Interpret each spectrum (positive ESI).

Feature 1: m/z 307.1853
69.0705 6 = C5H9+ | 70.0659 4 | 81.0341 6 = C5H5O+ | 84.0452 3 | 84.0814 41 = C5H10N+ | 86.0970 18 = C5H12N+ | 98.0970 5 = C6H12N+ | 126.0915 33 = C7H12NO+ | 128.1074 6 = C7H14NO+ | 130.0500 6 = C5H8NO3+ | 145.1337 9 = C7H17N2O+ | 164.1070 6 = C10H14NO+ | 204.0870 5 = C8H14NO5+ | 223.1442 100 = C12H19N2O2+ (loss of CH8O4) | 235.1439 7 = C13H19N2O2+ (loss of H8O4) | 253.1541 24 = C13H21N2O3+ (loss of 3 H2O) | 271.1654 15 = C13H23N2O4+ (loss of 2 H2O) | 289.1758 49 = C13H25N2O5+ (loss of H2O) | 307.1864 100 = C13H27N2O6+ (precursor)
Which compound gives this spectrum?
Likely formula C13H26N2O6 ([M+H]+, ion C13H27N2O6+). Likely class: Organooxygen compounds. Observed at 616 s.
Candidates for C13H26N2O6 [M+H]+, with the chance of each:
CC(=O)NCCCCCNCC(=O)C(O)C(O)C(O)CO (in silico): 0.18
CC(=O)NCCCCCNCC1(O)OC(CO)C(O)C1O (in silico): 0.03
not listed: 0.79

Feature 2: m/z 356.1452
56.0504 3 | 70.0659 100 = C4H8N+ | 84.0451 43 = C4H6NO+ | 102.0554 23 = C4H8NO2+ | 130.0500 8 = C5H8NO3+ | 148.0605 84 = C5H10NO4+ | 181.0972 51 = C9H13N2O2+ | 209.0921 60 = C10H13N2O3+ | 245.1136 4 | 338.1342 11 = C15H20N3O6+ (loss of H2O) | 356.1450 30 = C15H22N3O7+ (precursor)
What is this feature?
Likely formula C15H21N3O7 ([M+H]+, ion C15H22N3O7+). Likely class: Polypeptides. Observed at 618 s.
Candidates, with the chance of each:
O=C(O)CCC(NC(=O)C1CCCN1C(=O)C1CCC(=O)N1)C(=O)O as [M+H]+ (in silico): 0.18
Glu-Pro-Glu, NC(CCC(=O)O)C(=O)N1CCCC1C(=O)NC(CCC(=O)O)C(=O)O as [M+H-H2O]+: 0.04
not listed: 0.78

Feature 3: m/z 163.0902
60.0452 9 = C2H6NO+ | 69.0346 3 | 86.0607 100 = C4H8NO+ (loss of C2H7NS) | 89.0605 4 | 118.0324 93 = C4H8NOS+ (loss of C2H7N) | 146.0641 3 | 163.0914 6 = C6H15N2OS+ (precursor)
Best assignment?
Likely formula C6H14N2OS ([M+H]+, ion C6H15N2OS+). Observed at 612 s.

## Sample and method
Source: Homo sapiens
Acquired on: Thermo Q Exactive HF hybrid Orbitrap
Time: infancy
Clinical group: not peanut allergic (tolerant)
Material: feces
Sample: chromatography: HILIC; SeQuant ZIC-pHILIC (150 x 2.1 mm,5um); allergic infant: Tolerant infant
Project: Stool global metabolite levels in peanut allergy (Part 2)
